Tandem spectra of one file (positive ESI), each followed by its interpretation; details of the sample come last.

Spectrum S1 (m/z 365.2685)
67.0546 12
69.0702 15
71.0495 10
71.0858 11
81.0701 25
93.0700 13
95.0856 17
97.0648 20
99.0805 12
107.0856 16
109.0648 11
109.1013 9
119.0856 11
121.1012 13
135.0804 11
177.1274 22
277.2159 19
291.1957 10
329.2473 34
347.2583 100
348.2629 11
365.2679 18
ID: Ion C22H37O4+, likely [M+H]+ of C22H36O4; structure open. Eluted at 4.3 min.
Peak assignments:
- 67.0546: C5H7+
- 69.0702: C5H9+
- 71.0495: C4H7O+
- 71.0858: C5H11+
- 81.0701: C6H9+
- 93.0700: C7H9+
- 95.0856: C7H11+
- 97.0648: C6H9O+
- 99.0805: C6H11O+
- 107.0856: C8H11+
- 109.0648: C7H9O+
- 109.1013: C8H13+
- 119.0856: C9H11+
- 121.1012: C9H13+
- 135.0804: C9H11O+
- 177.1274: C12H17O+
- 277.2159: C18H29O2+ (C4H8O2 lost)
- 291.1957: C18H27O3+ (C4H10O lost)
- 329.2473: C22H33O2+ (2 H2O lost)
- 347.2583: C22H35O3+ (H2O lost)
- 365.2679: C22H37O4+ precursor

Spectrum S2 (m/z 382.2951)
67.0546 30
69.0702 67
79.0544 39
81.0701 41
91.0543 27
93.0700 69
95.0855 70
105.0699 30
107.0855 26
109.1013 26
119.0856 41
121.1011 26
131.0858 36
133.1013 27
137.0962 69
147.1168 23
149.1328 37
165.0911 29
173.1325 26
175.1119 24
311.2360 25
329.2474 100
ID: Ion C22H40NO4+, likely [M+NH4]+ of C22H36O4; structure open. Eluted at 4.3 min.
Peak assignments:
- 67.0546: C5H7+
- 69.0702: C5H9+
- 79.0544: C6H7+
- 81.0701: C6H9+
- 91.0543: C7H7+
- 93.0700: C7H9+
- 95.0855: C7H11+
- 105.0699: C8H9+
- 107.0855: C8H11+
- 109.1013: C8H13+
- 119.0856: C9H11+
- 121.1011: C9H13+
- 131.0858: C10H11+
- 133.1013: C10H13+
- 137.0962: C9H13O+
- 147.1168: C11H15+
- 149.1328: C11H17+
- 165.0911: C10H13O2+
- 173.1325: C13H17+
- 175.1119: C12H15O+
- 311.2360: C22H31O+ (H9NO3 lost)
- 329.2474: C22H33O2+ (2 H2O + NH3 lost)

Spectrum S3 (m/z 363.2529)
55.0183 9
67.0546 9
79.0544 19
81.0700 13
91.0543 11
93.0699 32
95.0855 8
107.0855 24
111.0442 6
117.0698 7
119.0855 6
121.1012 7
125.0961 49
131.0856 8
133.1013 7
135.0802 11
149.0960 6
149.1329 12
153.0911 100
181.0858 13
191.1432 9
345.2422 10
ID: Ion C22H35O4+, likely [M+H]+ of C22H34O4; structure open. Eluted at 4.4 min.
Peak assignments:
- 55.0183: C3H3O+
- 67.0546: C5H7+
- 79.0544: C6H7+
- 81.0700: C6H9+
- 91.0543: C7H7+
- 93.0699: C7H9+
- 95.0855: C7H11+
- 107.0855: C8H11+
- 111.0442: C6H7O2+
- 117.0698: C9H9+
- 119.0855: C9H11+
- 121.1012: C9H13+
- 125.0961: C8H13O+
- 131.0856: C10H11+
- 133.1013: C10H13+
- 135.0802: C9H11O+
- 149.0960: C10H13O+
- 149.1329: C11H17+
- 153.0911: C9H13O2+
- 181.0858: C10H13O3+
- 191.1432: C13H19O+
- 345.2422: C22H33O3+ (H2O lost)

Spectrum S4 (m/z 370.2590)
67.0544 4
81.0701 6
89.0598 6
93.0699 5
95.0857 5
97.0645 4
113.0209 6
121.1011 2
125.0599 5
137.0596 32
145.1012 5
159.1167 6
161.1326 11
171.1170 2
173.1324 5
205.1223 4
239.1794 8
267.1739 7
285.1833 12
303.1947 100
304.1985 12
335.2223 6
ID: Ion C20H36NO5+, likely [M+NH4]+ of C20H32O5; structure open. Eluted at 4.4 min.
Peak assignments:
- 81.0701: C6H9+
- 93.0699: C7H9+
- 95.0857: C7H11+
- 97.0645: C6H9O+
- 125.0599: C7H9O2+
- 137.0596: C8H9O2+
- 145.1012: C11H13+
- 159.1167: C12H15+
- 161.1326: C12H17+
- 173.1324: C13H17+
- 239.1794: C18H23+
- 267.1739: C19H23O+
- 285.1833: C19H25O2+ (CH11NO3 lost)
- 303.1947: C19H27O3+ (CH9NO2 lost)
- 335.2223: C20H31O4+ (H2O + NH3 lost)

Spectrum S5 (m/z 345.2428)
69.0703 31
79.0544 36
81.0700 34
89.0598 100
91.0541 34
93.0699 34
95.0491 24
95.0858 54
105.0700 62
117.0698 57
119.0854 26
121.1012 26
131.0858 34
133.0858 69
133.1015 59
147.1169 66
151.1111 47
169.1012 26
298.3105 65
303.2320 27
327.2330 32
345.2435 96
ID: Composition C22H33O3+; not identified further. Eluted at 4.4 min.
Peak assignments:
- 69.0703: C5H9+
- 79.0544: C6H7+
- 81.0700: C6H9+
- 91.0541: C7H7+
- 93.0699: C7H9+
- 95.0491: C6H7O+
- 95.0858: C7H11+
- 105.0700: C8H9+
- 117.0698: C9H9+
- 119.0854: C9H11+
- 121.1012: C9H13+
- 131.0858: C10H11+
- 133.1015: C10H13+
- 147.1169: C11H15+
- 151.1111: C10H15O+
- 169.1012: C13H13+
- 303.2320: C20H31O2+ (C2H2O lost)
- 327.2330: C22H31O2+ (H2O lost)
- 345.2435: C22H33O3+ precursor

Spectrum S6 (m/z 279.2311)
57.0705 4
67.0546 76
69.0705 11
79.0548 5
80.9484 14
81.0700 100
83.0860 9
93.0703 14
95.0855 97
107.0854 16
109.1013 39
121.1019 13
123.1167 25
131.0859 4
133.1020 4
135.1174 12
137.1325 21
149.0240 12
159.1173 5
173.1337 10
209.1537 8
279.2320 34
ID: Composition C18H31O2+; not identified further. Class: Fatty Acyls. Eluted at 4.4 min.
Peak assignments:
- 57.0705: C4H9+
- 67.0546: C5H7+
- 69.0705: C5H9+
- 79.0548: C6H7+
- 81.0700: C6H9+
- 83.0860: C6H11+
- 93.0703: C7H9+
- 95.0855: C7H11+
- 107.0854: C8H11+
- 109.1013: C8H13+
- 121.1019: C9H13+
- 123.1167: C9H15+
- 131.0859: C10H11+
- 135.1174: C10H15+
- 137.1325: C10H17+
- 209.1537: C13H21O2+ (C5H10 lost)
- 279.2320: C18H31O2+ precursor

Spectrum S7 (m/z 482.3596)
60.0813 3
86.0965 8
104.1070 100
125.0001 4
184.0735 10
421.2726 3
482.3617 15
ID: C24H52NO6P, seen as [M+H]+: LPC O-16:0. Branching and the place of the chain on the backbone are not determined. Class: ether lysophosphatidylcholine. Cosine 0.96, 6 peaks. Eluted at 4.4 min.
Peak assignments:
- 60.0813: C3H10N+
- 86.0965: C5H12N+
- 104.1070: C5H14NO+
- 125.0001: C2H6O4P+
- 184.0735: C5H15NO4P+
- 482.3617: C24H53NO6P+ precursor

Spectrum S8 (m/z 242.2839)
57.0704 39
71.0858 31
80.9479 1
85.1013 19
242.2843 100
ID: Composition C16H36N+; not identified further. Class: Organonitrogen compounds. Eluted at 4.4 min.
Peak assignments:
- 57.0704: C4H9+
- 71.0858: C5H11+
- 85.1013: C6H13+
- 242.2843: C16H36N+ precursor

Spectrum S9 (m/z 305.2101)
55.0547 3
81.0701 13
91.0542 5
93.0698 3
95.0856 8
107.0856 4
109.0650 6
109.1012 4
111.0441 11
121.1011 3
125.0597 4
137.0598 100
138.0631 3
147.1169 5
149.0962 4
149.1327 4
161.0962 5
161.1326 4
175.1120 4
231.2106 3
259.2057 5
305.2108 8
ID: Composition C19H29O3+; not identified further. Eluted at 4.5 min.
Peak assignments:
- 81.0701: C6H9+
- 91.0542: C7H7+
- 95.0856: C7H11+
- 107.0856: C8H11+
- 109.0650: C7H9O+
- 109.1012: C8H13+
- 111.0441: C6H7O2+
- 125.0597: C7H9O2+
- 137.0598: C8H9O2+
- 147.1169: C11H15+
- 161.0962: C11H13O+
- 161.1326: C12H17+
- 259.2057: C18H27O+ (CH2O2 lost)
- 305.2108: C19H29O3+ precursor

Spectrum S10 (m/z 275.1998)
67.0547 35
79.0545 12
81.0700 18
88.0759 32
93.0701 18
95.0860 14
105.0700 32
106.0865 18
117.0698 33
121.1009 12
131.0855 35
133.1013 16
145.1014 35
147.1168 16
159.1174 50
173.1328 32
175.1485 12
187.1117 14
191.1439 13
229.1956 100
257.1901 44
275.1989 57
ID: Composition C18H27O2+; not identified further. Eluted at 4.5 min.
Peak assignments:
- 67.0547: C5H7+
- 79.0545: C6H7+
- 81.0700: C6H9+
- 93.0701: C7H9+
- 95.0860: C7H11+
- 105.0700: C8H9+
- 117.0698: C9H9+
- 121.1009: C9H13+
- 131.0855: C10H11+
- 133.1013: C10H13+
- 145.1014: C11H13+
- 147.1168: C11H15+
- 159.1174: C12H15+
- 173.1328: C13H17+
- 175.1485: C13H19+
- 187.1117: C13H15O+ (C5H12O lost)
- 191.1439: C13H19O+ (C5H8O lost)
- 229.1956: C17H25+ (CH2O2 lost)
- 257.1901: C18H25O+ (H2O lost)
- 275.1989: C18H27O2+ precursor

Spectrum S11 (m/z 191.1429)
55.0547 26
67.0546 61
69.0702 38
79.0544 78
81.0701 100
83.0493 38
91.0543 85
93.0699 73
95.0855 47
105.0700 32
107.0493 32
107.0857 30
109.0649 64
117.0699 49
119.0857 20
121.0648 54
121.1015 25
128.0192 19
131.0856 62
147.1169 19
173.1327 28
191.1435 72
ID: Composition C13H19O+; not identified further. Eluted at 4.5 min.
Peak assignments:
- 55.0547: C4H7+
- 67.0546: C5H7+
- 69.0702: C5H9+
- 79.0544: C6H7+
- 81.0701: C6H9+
- 83.0493: C5H7O+
- 91.0543: C7H7+
- 93.0699: C7H9+ (C6H10O lost)
- 95.0855: C7H11+ (C6H8O lost)
- 105.0700: C8H9+ (C5H10O lost)
- 107.0493: C7H7O+ (C6H12 lost)
- 107.0857: C8H11+ (C5H8O lost)
- 109.0649: C7H9O+ (C6H10 lost)
- 117.0699: C9H9+ (C4H10O lost)
- 119.0857: C9H11+ (C4H8O lost)
- 121.0648: C8H9O+ (C5H10 lost)
- 121.1015: C9H13+ (C4H6O lost)
- 131.0856: C10H11+ (C3H8O lost)
- 147.1169: C11H15+ (C2H4O lost)
- 173.1327: C13H17+ (H2O lost)
- 191.1435: C13H19O+ precursor

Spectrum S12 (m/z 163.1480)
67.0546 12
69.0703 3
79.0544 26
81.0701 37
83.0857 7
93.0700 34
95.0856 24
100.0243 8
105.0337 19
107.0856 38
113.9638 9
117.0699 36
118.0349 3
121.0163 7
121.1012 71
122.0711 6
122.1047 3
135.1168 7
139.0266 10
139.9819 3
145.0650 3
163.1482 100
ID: Composition C12H19+; not identified further. Eluted at 4.5 min.
Peak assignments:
- 67.0546: C5H7+ (C7H12 lost)
- 69.0703: C5H9+ (C7H10 lost)
- 79.0544: C6H7+ (C6H12 lost)
- 81.0701: C6H9+ (C6H10 lost)
- 83.0857: C6H11+ (C6H8 lost)
- 93.0700: C7H9+ (C5H10 lost)
- 95.0856: C7H11+ (C5H8 lost)
- 107.0856: C8H11+ (C4H8 lost)
- 121.1012: C9H13+ (C3H6 lost)
- 135.1168: C10H15+ (C2H4 lost)
- 163.1482: C12H19+ precursor

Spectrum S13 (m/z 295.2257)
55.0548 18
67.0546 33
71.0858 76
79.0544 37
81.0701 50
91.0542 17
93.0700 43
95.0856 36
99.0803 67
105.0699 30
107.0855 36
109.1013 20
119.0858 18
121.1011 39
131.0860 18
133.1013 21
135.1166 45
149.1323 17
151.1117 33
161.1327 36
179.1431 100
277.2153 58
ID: [M+H]+ of FA 18:3;O, C18H30O3; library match, given at the level the spectrum supports. Only the carbons, unsaturation and extra oxygens of the chain are known. (fatty acid). Eluted at 4.5 min.
Peak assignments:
- 55.0548: C4H7+
- 67.0546: C5H7+
- 71.0858: C5H11+
- 79.0544: C6H7+
- 81.0701: C6H9+
- 91.0542: C7H7+
- 93.0700: C7H9+
- 95.0856: C7H11+
- 99.0803: C6H11O+
- 105.0699: C8H9+
- 107.0855: C8H11+
- 109.1013: C8H13+
- 119.0858: C9H11+
- 121.1011: C9H13+
- 131.0860: C10H11+
- 133.1013: C10H13+
- 135.1166: C10H15+
- 149.1323: C11H17+
- 151.1117: C10H15O+
- 161.1327: C12H17+
- 179.1431: C12H19O+
- 277.2153: C18H29O2+ (H2O lost)

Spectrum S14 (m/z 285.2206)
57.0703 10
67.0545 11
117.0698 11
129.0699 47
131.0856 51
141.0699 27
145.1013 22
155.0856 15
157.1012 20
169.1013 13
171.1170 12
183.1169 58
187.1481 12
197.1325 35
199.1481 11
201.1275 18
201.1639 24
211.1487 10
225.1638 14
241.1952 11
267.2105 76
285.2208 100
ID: Composition C20H29O+; not identified further. Eluted at 4.5 min.
Peak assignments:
- 57.0703: C4H9+
- 67.0545: C5H7+
- 117.0698: C9H9+
- 129.0699: C10H9+
- 131.0856: C10H11+
- 141.0699: C11H9+
- 145.1013: C11H13+
- 155.0856: C12H11+
- 157.1012: C12H13+
- 169.1013: C13H13+
- 171.1170: C13H15+
- 183.1169: C14H15+
- 187.1481: C14H19+ (C6H10O lost)
- 197.1325: C15H17+ (C5H12O lost)
- 199.1481: C15H19+ (C5H10O lost)
- 201.1275: C14H17O+ (C6H12 lost)
- 201.1639: C15H21+ (C5H8O lost)
- 211.1487: C16H19+ (C4H10O lost)
- 225.1638: C17H21+ (C3H8O lost)
- 241.1952: C18H25+ (C2H4O lost)
- 267.2105: C20H27+ (H2O lost)
- 285.2208: C20H29O+ precursor

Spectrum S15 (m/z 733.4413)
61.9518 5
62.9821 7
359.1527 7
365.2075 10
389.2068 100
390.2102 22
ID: Unknown. Eluted at 4.5 min.

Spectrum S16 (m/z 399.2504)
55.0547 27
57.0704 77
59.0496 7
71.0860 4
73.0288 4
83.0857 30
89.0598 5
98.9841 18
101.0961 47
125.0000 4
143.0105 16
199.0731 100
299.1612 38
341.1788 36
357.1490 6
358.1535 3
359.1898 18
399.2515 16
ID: C18H39O7P, seen as [M+H]+; assigned to Tri(butoxyethyl)phosphate, CCCCOCCOP(=O)(OCCOCCCC)OCCOCCCC. Class: Organic phosphoric acids and derivatives. Eluted at 4.5 min.
Structure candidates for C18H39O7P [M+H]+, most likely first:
- 95% Tri(butoxyethyl)phosphate, CCCCOCCOP(=O)(OCCOCCCC)OCCOCCCC
- 5% something else
Peak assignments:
- 55.0547: C4H7+
- 57.0704: C4H9+ (piece *CCCC)
- 59.0496: C3H7O+
- 83.0857: C6H11+
- 89.0598: C4H9O2+
- 98.9841: H4O4P+
- 101.0961: C6H13O+ (piece *CCOCCCC)
- 143.0105: C2H8O5P+
- 199.0731: C6H16O5P+
- 299.1612: C12H28O6P+ (piece *OP(=O)(OCCOCCCC)OCCOCCCC)
- 399.2515: C18H40O7P+ precursor

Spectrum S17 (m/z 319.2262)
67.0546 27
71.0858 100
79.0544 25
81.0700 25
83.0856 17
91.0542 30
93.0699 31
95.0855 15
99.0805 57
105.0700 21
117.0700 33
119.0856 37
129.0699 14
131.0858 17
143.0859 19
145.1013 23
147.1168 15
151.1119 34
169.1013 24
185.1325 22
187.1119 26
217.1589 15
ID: Composition C20H31O3+; not identified further. Eluted at 4.5 min.
Peak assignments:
- 67.0546: C5H7+
- 71.0858: C5H11+
- 79.0544: C6H7+
- 81.0700: C6H9+
- 83.0856: C6H11+
- 91.0542: C7H7+
- 93.0699: C7H9+
- 95.0855: C7H11+
- 99.0805: C6H11O+
- 105.0700: C8H9+
- 117.0700: C9H9+
- 119.0856: C9H11+
- 129.0699: C10H9+
- 131.0858: C10H11+
- 143.0859: C11H11+
- 145.1013: C11H13+
- 147.1168: C11H15+
- 151.1119: C10H15O+
- 169.1013: C13H13+
- 185.1325: C14H17+
- 187.1119: C13H15O+
- 217.1589: C15H21O+

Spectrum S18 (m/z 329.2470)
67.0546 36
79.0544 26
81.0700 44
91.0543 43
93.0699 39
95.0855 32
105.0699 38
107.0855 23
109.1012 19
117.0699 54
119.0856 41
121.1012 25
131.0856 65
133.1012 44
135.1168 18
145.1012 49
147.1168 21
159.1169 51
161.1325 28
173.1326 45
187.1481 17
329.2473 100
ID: Composition C22H33O2+; not identified further. Eluted at 4.6 min.
Peak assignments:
- 67.0546: C5H7+
- 79.0544: C6H7+
- 81.0700: C6H9+
- 91.0543: C7H7+
- 93.0699: C7H9+
- 95.0855: C7H11+
- 105.0699: C8H9+
- 107.0855: C8H11+
- 109.1012: C8H13+
- 117.0699: C9H9+
- 119.0856: C9H11+
- 121.1012: C9H13+
- 131.0856: C10H11+
- 133.1012: C10H13+
- 135.1168: C10H15+
- 145.1012: C11H13+
- 147.1168: C11H15+
- 159.1169: C12H15+
- 161.1325: C12H17+
- 173.1326: C13H17+
- 187.1481: C14H19+
- 329.2473: C22H33O2+ precursor

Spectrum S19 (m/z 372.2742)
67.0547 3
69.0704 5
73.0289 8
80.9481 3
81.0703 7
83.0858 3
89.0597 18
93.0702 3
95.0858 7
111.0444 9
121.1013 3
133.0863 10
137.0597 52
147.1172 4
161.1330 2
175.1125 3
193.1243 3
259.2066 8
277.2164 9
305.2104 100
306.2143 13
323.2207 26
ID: Ion C20H38NO5+, likely [M+NH4]+ of C20H34O5; structure open. Eluted at 4.6 min.
Structure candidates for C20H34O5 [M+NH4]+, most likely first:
- 8% COC(=O)CCCCCCCCCCCCC1(O)OC(=O)C(C)=C1C
- 7% COC1(CCCCCCCCCCCCC(=O)O)OC(=O)C(C)=C1C (in silico)
- 85% something else
Peak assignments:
- 69.0704: C5H9+
- 73.0289: C3H5O2+
- 81.0703: C6H9+
- 95.0858: C7H11+
- 111.0444: C6H7O2+
- 137.0597: C8H9O2+
- 259.2066: C18H27O+
- 277.2164: C18H29O2+ (C2H9NO3 lost)
- 305.2104: C19H29O3+ (CH9NO2 lost)
- 323.2207: C19H31O4+ (CH7NO lost)

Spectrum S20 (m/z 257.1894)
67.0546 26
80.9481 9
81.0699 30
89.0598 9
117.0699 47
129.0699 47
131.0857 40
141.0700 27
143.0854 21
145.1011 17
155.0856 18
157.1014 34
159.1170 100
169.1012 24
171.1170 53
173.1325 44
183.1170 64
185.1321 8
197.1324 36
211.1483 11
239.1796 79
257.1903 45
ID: Best ion formula, uncertain: C18H25O+. Eluted at 4.6 min.
Peak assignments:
- 67.0546: C5H7+
- 81.0699: C6H9+
- 117.0699: C9H9+
- 129.0699: C10H9+
- 131.0857: C10H11+
- 141.0700: C11H9+
- 143.0854: C11H11+
- 145.1011: C11H13+
- 155.0856: C12H11+
- 157.1014: C12H13+
- 159.1170: C12H15+ (C6H10O lost)
- 169.1012: C13H13+ (C5H12O lost)
- 171.1170: C13H15+ (C5H10O lost)
- 173.1325: C13H17+ (C5H8O lost)
- 183.1170: C14H15+ (C4H10O lost)
- 185.1321: C14H17+ (C4H8O lost)
- 197.1324: C15H17+ (C3H8O lost)
- 211.1483: C16H19+ (C2H6O lost)
- 239.1796: C18H23+ (H2O lost)
- 257.1903: C18H25O+ precursor

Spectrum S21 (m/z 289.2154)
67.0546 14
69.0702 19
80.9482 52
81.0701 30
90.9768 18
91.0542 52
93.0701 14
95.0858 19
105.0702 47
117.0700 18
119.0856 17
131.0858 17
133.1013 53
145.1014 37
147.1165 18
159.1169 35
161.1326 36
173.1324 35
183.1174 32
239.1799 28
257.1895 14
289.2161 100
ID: Composition C19H29O2+; not identified further. Eluted at 4.7 min.
Peak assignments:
- 67.0546: C5H7+
- 69.0702: C5H9+
- 81.0701: C6H9+
- 91.0542: C7H7+
- 93.0701: C7H9+
- 95.0858: C7H11+
- 105.0702: C8H9+
- 117.0700: C9H9+
- 119.0856: C9H11+
- 131.0858: C10H11+
- 133.1013: C10H13+
- 145.1014: C11H13+
- 147.1165: C11H15+
- 159.1169: C12H15+
- 161.1326: C12H17+
- 173.1324: C13H17+
- 239.1799: C18H23+ (CH6O2 lost)
- 257.1895: C18H25O+ (CH4O lost)
- 289.2161: C19H29O2+ precursor

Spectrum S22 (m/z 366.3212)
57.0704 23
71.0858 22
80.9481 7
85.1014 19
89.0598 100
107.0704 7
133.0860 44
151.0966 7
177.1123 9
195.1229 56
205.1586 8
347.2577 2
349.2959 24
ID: Ion C19H44NO5+, likely [M+NH4]+ of C19H40O5; structure open. Class: Organooxygen compounds. Eluted at 4.7 min.
Structure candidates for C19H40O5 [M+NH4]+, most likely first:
- 50% 2-[2-[2-(2-undecoxyethoxy)ethoxy]ethoxy]ethanol, CCCCCCCCCCCOCCOCCOCCOCCO
- 4% 2-[2-[2-[2-(9-methyldecoxy)ethoxy]ethoxy]ethoxy]ethanol, CC(C)CCCCCCCCOCCOCCOCCOCCO
- 46% something else
Peak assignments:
- 57.0704: C4H9+
- 71.0858: C5H11+
- 85.1014: C6H13+
- 107.0704: C4H11O3+
- 151.0966: C6H15O4+
- 195.1229: C8H19O5+
- 349.2959: C19H41O5+ (NH3 lost)

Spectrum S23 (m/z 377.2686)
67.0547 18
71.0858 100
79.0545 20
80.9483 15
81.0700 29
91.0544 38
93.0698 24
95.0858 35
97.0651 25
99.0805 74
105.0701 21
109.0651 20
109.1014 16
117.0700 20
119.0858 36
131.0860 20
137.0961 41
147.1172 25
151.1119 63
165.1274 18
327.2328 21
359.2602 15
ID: Composition C23H37O4+; not identified further. Eluted at 4.7 min.
Peak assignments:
- 67.0547: C5H7+
- 71.0858: C5H11+
- 79.0545: C6H7+
- 81.0700: C6H9+
- 91.0544: C7H7+
- 93.0698: C7H9+
- 95.0858: C7H11+
- 97.0651: C6H9O+
- 99.0805: C6H11O+
- 105.0701: C8H9+
- 109.0651: C7H9O+
- 109.1014: C8H13+
- 117.0700: C9H9+
- 119.0858: C9H11+
- 131.0860: C10H11+
- 137.0961: C9H13O+
- 147.1172: C11H15+
- 151.1119: C10H15O+
- 165.1274: C11H17O+
- 327.2328: C22H31O2+ (CH6O2 lost)
- 359.2602: C23H35O3+ (H2O lost)

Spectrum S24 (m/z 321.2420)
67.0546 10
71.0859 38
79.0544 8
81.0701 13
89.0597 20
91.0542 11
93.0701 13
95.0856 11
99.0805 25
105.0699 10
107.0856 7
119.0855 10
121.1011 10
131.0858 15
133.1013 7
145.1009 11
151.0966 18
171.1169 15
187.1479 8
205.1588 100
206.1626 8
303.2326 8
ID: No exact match. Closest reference: FA 18:3;O ([M+H]+ 295.2268), shifted by +26.0157 (+C2H2). Likely C20H32O3, observed as [M+H]+. Likely change: C2H2 more (two carbons and a double bond). Treat the relationship as a lead only. Eluted at 4.7 min.
Peak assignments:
- 67.0546: C5H7+
- 71.0859: C5H11+
- 79.0544: C6H7+
- 81.0701: C6H9+
- 91.0542: C7H7+
- 93.0701: C7H9+
- 95.0856: C7H11+
- 99.0805: C6H11O+
- 105.0699: C8H9+
- 107.0856: C8H11+
- 119.0855: C9H11+
- 121.1011: C9H13+
- 131.0858: C10H11+
- 133.1013: C10H13+
- 145.1009: C11H13+
- 171.1169: C13H15+
- 187.1479: C14H19+
- 205.1588: C14H21O+
- 303.2326: C20H31O2+ (H2O lost)

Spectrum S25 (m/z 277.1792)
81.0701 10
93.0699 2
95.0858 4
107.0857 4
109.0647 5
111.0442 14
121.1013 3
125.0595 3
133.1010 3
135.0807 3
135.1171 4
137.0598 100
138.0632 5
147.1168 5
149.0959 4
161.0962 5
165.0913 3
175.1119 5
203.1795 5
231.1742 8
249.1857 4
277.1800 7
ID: Composition C17H25O3+; not identified further. Possibly formed in the source. Eluted at 4.7 min.
Peak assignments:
- 81.0701: C6H9+
- 95.0858: C7H11+
- 109.0647: C7H9O+
- 111.0442: C6H7O2+
- 137.0598: C8H9O2+
- 147.1168: C11H15+
- 161.0962: C11H13O+
- 175.1119: C12H15O+
- 203.1795: C15H23+ (C2H2O3 lost)
- 231.1742: C16H23O+ (CH2O2 lost)
- 277.1800: C17H25O3+ precursor

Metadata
Source given for the study: environmental samples
Instrument: Q Exactive
Preparation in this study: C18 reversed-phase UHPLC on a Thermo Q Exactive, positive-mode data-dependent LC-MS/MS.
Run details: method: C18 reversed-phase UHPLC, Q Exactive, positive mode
Study: EMP 500 Metabolomics
MassIVE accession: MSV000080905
